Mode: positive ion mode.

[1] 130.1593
57.0703  82 C4H9+ loss of C4H11N / 59.0608  29 / 72.0810  138 C4H10N+ loss of C4H10 / 74.0239  48 / 74.0966  84 C4H12N+ loss of C4H8 / 77.9989  29 / 84.0810  24 / 85.0763  46 / 86.0968  23 C5H12N+ loss of C3H8 / 87.0043  111 / 88.1123  467 C5H14N+ loss of C3H6 / 113.0714  32 / 130.1595  1000 C8H20N+ (precursor)
Which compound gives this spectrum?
The ion is C8H20N+. Likely class: Organonitrogen compounds. (p = 1.00). Retention time: 8.9 min.

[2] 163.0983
54.0342  1000 C3H4N+ loss of C5H7N3 / 81.0449  590 C4H5N2+ loss of C4H6N2 / 82.0527  609 / 95.0606  123 C5H7N2+ loss of C3H4N2 / 122.0715  387 C6H8N3+ loss of C2H3N / 123.0796  45 / 163.0984  68 C8H11N4+ (precursor)
Identity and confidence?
The ion is C8H11N4+. (p = 1.00). Retention time: 8.8 min.

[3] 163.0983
54.0342  838 C3H4N+ loss of C5H7N3 / 81.0449  719 C4H5N2+ loss of C4H6N2 / 82.0527  673 / 95.0605  99 C5H7N2+ loss of C3H4N2 / 122.0715  1000 C6H8N3+ loss of C2H3N / 123.0793  406 C6H9N3+• / 136.0872  162 C7H10N3+ loss of HCN / 140.0821  97 / 163.0981  530 C8H11N4+ (precursor)
What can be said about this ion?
The ion is C8H11N4+. (p = 1.00). Retention time: 8.9 min.

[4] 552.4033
60.0811  63 C3H10N+ / 86.0965  335 C5H12N+ / 125.0001  198 C2H6O4P+ / 184.0737  1000 C5H15NO4P+ / 552.4016  42 C28H59NO7P+ (precursor)
Identity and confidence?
Level 3: LPC 20:0 | C28H58NO7P | [M+H]+. Retention time: 8.8 min.

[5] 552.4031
60.0811  85 C3H10N+ / 86.0966  349 C5H12N+ / 104.1072  172 C5H14NO+ / 125.0001  190 C2H6O4P+ / 184.0737  1000 C5H15NO4P+ / 552.4009  102 C28H59NO7P+ (precursor)
What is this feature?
Level 3: LPC 20:0 | C28H58NO7P | [M+H]+. Branching and the place of the chain on the backbone are not determined. Retention time: 8.8 min.

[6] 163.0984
54.0342  889 C3H4N+ loss of C5H7N3 / 81.0449  738 C4H5N2+ loss of C4H6N2 / 82.0527  756 / 95.0606  99 C5H7N2+ loss of C3H4N2 / 122.0715  1000 C6H8N3+ loss of C2H3N / 123.0794  337 C6H9N3+• / 136.0872  144 C7H10N3+ loss of HCN / 140.0821  109 / 163.0981  455 C8H11N4+ (precursor)
Best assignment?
The ion is C8H11N4+. (p = 1.00). Retention time: 8.7 min.

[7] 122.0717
54.0342  124 C3H4N+ loss of C3H4N2 / 56.0498  16 C3H6N+ loss of C3H2N2 / 68.0497  16 C4H6N+ loss of C2H2N2 / 81.0449  315 C4H5N2+ loss of C2H3N / 82.0481  14 / 82.0527  68 / 95.0605  85 C5H7N2+ loss of HCN / 104.0707  23 / 105.0451  30 C6H5N2+ loss of NH3 / 105.0702  100 / 122.0716  1000 C6H8N3+ (precursor)
What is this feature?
The ion is C6H8N3+. (p = 1.00). Retention time: 8.9 min.

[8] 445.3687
55.0546  143 C4H7+ / 57.0702  88 C4H9+ / 67.0545  52 C5H7+ / 69.0701  321 C5H9+ / 81.0700  98 C6H9+ / 83.0857  127 C6H11+ / 95.0858  73 C7H11+ / 97.1014  84 C7H13+ / 109.1015  67 C8H13+ / 137.0965  98 C9H13O+ / 149.0964  133 C10H13O+ / 163.1120  72 C11H15O+ / 165.0913  1000 C10H13O2+ / 177.0911  65 C11H13O2+ / 191.1071  72 C12H15O2+ / 203.1070  78 C13H15O2+ / 205.1225  108 C13H17O2+ / 427.3570  170 C29H47O2+ loss of H2O
Which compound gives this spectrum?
The ion is C29H49O3+. (p = 1.00). Retention time: 8.9 min.

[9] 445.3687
55.0546  143 C4H7+ / 57.0702  79 C4H9+ / 67.0543  45 C5H7+ / 69.0700  262 C5H9+ / 81.0699  84 C6H9+ / 83.0855  122 C6H11+ / 95.0856  67 C7H11+ / 97.1013  65 C7H13+ / 107.0855  44 C8H11+ / 109.1013  59 C8H13+ / 119.0854  44 C9H11+ / 137.0964  111 C9H13O+ / 149.0964  116 C10H13O+ / 163.1120  91 / 165.0911  1000 C10H13O2+ / 177.0913  79 / 191.1071  73 / 203.1070  62 / 205.1228  116 / 427.3575  89
Annotation?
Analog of alpha-TOCHOPHERYL ACETATE (CC(=O)Oc1c(C)c(C)c2c(c1C)CCC(C)(CCCC(C)CCCC(C)CCCC(C)C)O2); mass difference -28.0313, -C2H4. 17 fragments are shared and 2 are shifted. So [M+H]+ of C29H48O3. Treat the relationship as a lead only. Retention time: 8.9 min.

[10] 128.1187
59.0607  69 C2H7N2+ loss of C4H7N / 70.0653  619 C4H8N+ loss of C2H6N2 / 85.0762  281 C4H9N2+ loss of C2H5N / 111.0919  1000 C6H11N2+ loss of NH3 / 128.1184  112 C6H14N3+ (precursor)
Annotation?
Ion C6H14N3+, likely [M+H]+ of C6H13N3; structure open. (p = 0.91). Retention time: 8.8 min.
Ranked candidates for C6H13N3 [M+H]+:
2-(2-methyl-4,5-dihydroimidazol-1-yl)ethanamine, CC1=NCCN1CCN: 0.23
(2-methyl-1,4,5,6-tetrahydropyrimidin-6-yl)methanamine, CC1=NCCC(CN)N1: 0.06
2,6-dimethyl-1,4,5,6-tetrahydropyrimidin-4-amine, CC1=NC(N)CC(C)N1: 0.04
not listed: 0.67

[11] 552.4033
60.0811  147 C3H10N+ / 71.0732  62 / 86.0967  448 C5H12N+ / 104.1073  1000 C5H14NO+ / 125.0003  218 C2H6O4P+ / 184.0739  868 C5H15NO4P+ / 534.3933  105 C28H57NO6P+ loss of H2O / 552.4037  449 C28H59NO7P+ (precursor)
Which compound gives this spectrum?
Lipid: LPC 20:0 (C28H58NO7P, [M+H]+). The spectrum gives chain length, not branching or attachment site. Retention time: 8.9 min.

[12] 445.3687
55.0546  110 C4H7+ / 57.0702  84 C4H9+ / 69.0700  281 C5H9+ / 71.0857  43 C5H11+ / 81.0700  90 C6H9+ / 83.0856  139 C6H11+ / 95.0857  66 C7H11+ / 97.1013  72 C7H13+ / 109.1014  55 C8H13+ / 111.1171  45 C8H15+ / 137.0963  60 C9H13O+ / 149.0963  137 C10H13O+ / 163.1120  64 C11H15O+ / 165.0912  1000 C10H13O2+ / 177.0913  68 C11H13O2+ / 191.1069  75 C12H15O2+ / 203.1069  74 C13H15O2+ / 205.1226  149 C13H17O2+ / 427.3569  284 C29H47O2+ loss of H2O
Which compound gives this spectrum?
The ion is C29H49O3+. Likely class: Prenol lipids. (p = 1.00). Retention time: 8.8 min.

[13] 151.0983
68.0498  64 C4H6N+ loss of C3H5N3 / 69.0451  93 C3H5N2+ loss of C4H6N2 / 77.9992  49 / 83.0606  96 C4H7N2+ loss of C3H4N2 / 87.0042  73 / 93.0451  91 C5H5N2+ loss of C2H6N2 / 96.0559  87 C4H6N3+ loss of C3H5N / 109.0764  73 C6H9N2+ loss of CH2N2 / 110.0717  422 C5H8N3+ loss of C2H3N / 111.0795  1000 / 124.0870  95 C6H10N3+ loss of HCN / 134.0718  75 C7H8N3+ loss of NH3 / 151.0982  134 C7H11N4+ (precursor)
Best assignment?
The ion is C7H11N4+. (p = 0.99). Retention time: 8.8 min.

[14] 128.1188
59.0608  63 C2H7N2+ loss of C4H7N / 70.0654  408 C4H8N+ loss of C2H6N2 / 85.0763  275 C4H9N2+ loss of C2H5N / 111.0921  1000 C6H11N2+ loss of NH3 / 128.1186  164 C6H14N3+ (precursor)
What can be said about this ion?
Ion C6H14N3+, likely [M+H]+ of C6H13N3; structure open. (p = 0.91). Retention time: 8.9 min.
Ranked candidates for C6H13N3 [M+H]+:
2-(2-methyl-4,5-dihydroimidazol-1-yl)ethanamine, CC1=NCCN1CCN: 0.23
(2-methyl-1,4,5,6-tetrahydropyrimidin-6-yl)methanamine, CC1=NCCC(CN)N1: 0.06
2,6-dimethyl-1,4,5,6-tetrahydropyrimidin-4-amine, CC1=NC(N)CC(C)N1: 0.04
not listed: 0.67

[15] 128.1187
59.0607  63 C2H7N2+ loss of C4H7N / 70.0653  448 C4H8N+ loss of C2H6N2 / 85.0761  323 C4H9N2+ loss of C2H5N / 111.0919  1000 C6H11N2+ loss of NH3 / 128.1183  159 C6H14N3+ (precursor)
Annotation?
Ion C6H14N3+, likely [M+H]+ of C6H13N3; structure open. (p = 0.91). Retention time: 8.9 min.
Ranked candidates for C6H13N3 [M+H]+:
2-(2-methyl-4,5-dihydroimidazol-1-yl)ethanamine, CC1=NCCN1CCN: 0.23
(2-methyl-1,4,5,6-tetrahydropyrimidin-6-yl)methanamine, CC1=NCCC(CN)N1: 0.06
2,6-dimethyl-1,4,5,6-tetrahydropyrimidin-4-amine, CC1=NC(N)CC(C)N1: 0.04
not listed: 0.67

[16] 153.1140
59.0607  50 C2H7N2+ loss of C5H6N2 / 68.0496  72 C4H6N+ loss of C3H7N3 / 69.0449  57 C3H5N2+ loss of C4H8N2 / 70.0653  300 C4H8N+ loss of C3H5N3 / 71.0605  106 C3H7N2+ loss of C4H6N2 / 72.0809  77 C4H10N+ loss of C3H3N3 / 85.0762  168 C4H9N2+ loss of C3H4N2 / 95.0605  227 C5H7N2+ loss of C2H6N2 / 109.0764  66 C6H9N2+ loss of CH4N2 / 110.0716  374 C5H8N3+ loss of C2H5N / 111.0797  189 / 111.0918  313 C6H11N2+ loss of CH2N2 / 112.0871  1000 C5H10N3+ loss of C2H3N / 126.1030  72 C6H12N3+ loss of HCN / 136.0872  208 C7H10N3+ loss of NH3 / 153.1137  763 C7H13N4+ (precursor)
What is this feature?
The ion is C7H13N4+. (p = 1.00). Retention time: 8.9 min.

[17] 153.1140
54.0342  51 C3H4N+ loss of C4H9N3 / 55.0546  48 C4H7+ loss of C3H6N4 / 59.0607  50 C2H7N2+ loss of C5H6N2 / 68.0496  111 C4H6N+ loss of C3H7N3 / 69.0449  71 C3H5N2+ loss of C4H8N2 / 70.0653  388 C4H8N+ loss of C3H5N3 / 71.0605  110 C3H7N2+ loss of C4H6N2 / 72.0810  104 C4H10N+ loss of C3H3N3 / 85.0762  187 C4H9N2+ loss of C3H4N2 / 95.0606  304 C5H7N2+ loss of C2H6N2 / 110.0716  329 C5H8N3+ loss of C2H5N / 111.0797  173 / 111.0919  291 C6H11N2+ loss of CH2N2 / 112.0872  1000 C5H10N3+ loss of C2H3N / 126.1028  101 C6H12N3+ loss of HCN / 136.0872  193 C7H10N3+ loss of NH3 / 153.1138  650 C7H13N4+ (precursor)
Identity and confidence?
The ion is C7H13N4+. (p = 1.00). Retention time: 8.8 min.

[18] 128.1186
58.0655  53 C3H8N+ loss of C3H6N2 / 59.0606  66 C2H7N2+ loss of C4H7N / 70.0653  375 C4H8N+ loss of C2H6N2 / 82.0653  151 C5H8N+ loss of CH6N2 / 85.0762  251 C4H9N2+ loss of C2H5N / 86.0602  51 / 100.0758  47 / 111.0919  1000 C6H11N2+ loss of NH3 / 128.1185  177 C6H14N3+ (precursor)
What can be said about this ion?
Ion C6H14N3+, likely [M+H]+ of C6H13N3; structure open. (p = 0.91). Retention time: 8.8 min.
Ranked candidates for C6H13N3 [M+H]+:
2-(2-methyl-4,5-dihydroimidazol-1-yl)ethanamine, CC1=NCCN1CCN: 0.23
(2-methyl-1,4,5,6-tetrahydropyrimidin-6-yl)methanamine, CC1=NCCC(CN)N1: 0.06
2,6-dimethyl-1,4,5,6-tetrahydropyrimidin-4-amine, CC1=NC(N)CC(C)N1: 0.04
not listed: 0.67

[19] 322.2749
55.0546  714 C4H7+ / 57.0702  366 C4H9+ / 67.0544  419 C5H7+ / 69.0700  1000 C5H9+ / 79.0543  157 C6H7+ / 81.0701  730 C6H9+ / 83.0857  782 C6H11+ / 93.0700  276 C7H9+ / 95.0857  619 C7H11+ / 97.1014  763 C7H13+ / 105.0700  166 C8H9+ / 107.0856  248 C8H11+ / 109.1014  369 C8H13+ / 111.1170  346 C8H15+ / 119.0857  241 C9H11+ / 121.1015  247 C9H13+ / 123.1174  186 C9H15+ loss of C11H21NO2 / 133.1016  247 C10H13+ loss of C10H23NO2 / 135.1170  157 C10H15+ loss of C10H21NO2 / 147.1173  219 C11H15+ loss of C9H21NO2 / 149.1328  153 C11H17+ loss of C9H19NO2 / 161.1329  169 C12H17+ loss of C8H19NO2 / 165.1269  163 C11H17O+ loss of C9H19NO / 175.1485  157 C13H19+ loss of C7H17NO2 / 245.2266  489 C18H29+ loss of C2H7NO2 / 263.2373  683 C18H31O+ loss of C2H5NO / 281.2480  209 C18H33O2+ loss of C2H3N / 322.2742  415 C20H36NO2+ (precursor)
What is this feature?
The ion is C20H36NO2+. (p = 0.97). Retention time: 8.8 min.

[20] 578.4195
60.0811  181 C3H10N+ / 71.0732  66 / 86.0966  593 C5H12N+ / 104.1072  1000 C5H14NO+ / 125.0002  277 C2H6O4P+ / 184.0737  911 C5H15NO4P+ / 560.4099  73 / 578.4195  354 C30H61NO7P+ (precursor)
Which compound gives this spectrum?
Lipid: LPC 22:1 (C30H60NO7P, [M+H]+). Retention time: 8.9 min.

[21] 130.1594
57.0702  72 C4H9+ loss of C4H11N / 59.0608  35 / 70.0654  21 / 72.0809  125 C4H10N+ loss of C4H10 / 74.0238  43 / 74.0966  86 C4H12N+ loss of C4H8 / 84.0809  31 / 85.0762  37 / 86.0966  23 C5H12N+ loss of C3H8 / 87.0042  122 / 88.1122  435 C5H14N+ loss of C3H6 / 113.0712  25 / 113.9640  26 / 130.1593  1000 C8H20N+ (precursor)
Annotation?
The ion is C8H20N+. Likely class: Organonitrogen compounds. (p = 0.96). Retention time: 8.9 min.

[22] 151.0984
56.9323  43 / 77.9989  70 / 87.0043  169 / 89.0598  97 / 93.0455  64 C5H5N2+ loss of C2H6N2 / 109.0762  69 C6H9N2+ loss of CH2N2 / 110.0715  316 C5H8N3+ loss of C2H3N / 111.0794  693 / 124.0872  135 C6H10N3+ loss of HCN / 134.0714  119 C7H8N3+ loss of NH3 / 151.0980  1000 C7H11N4+ (precursor)
What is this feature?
The ion is C7H11N4+. (p = 1.00). Retention time: 8.9 min.

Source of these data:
Sample origin: Mus musculus
Acquired on: Q Exactive
Title: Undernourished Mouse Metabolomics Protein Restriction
Tags: mouse fecal metabolome, undernourished mice
MassIVE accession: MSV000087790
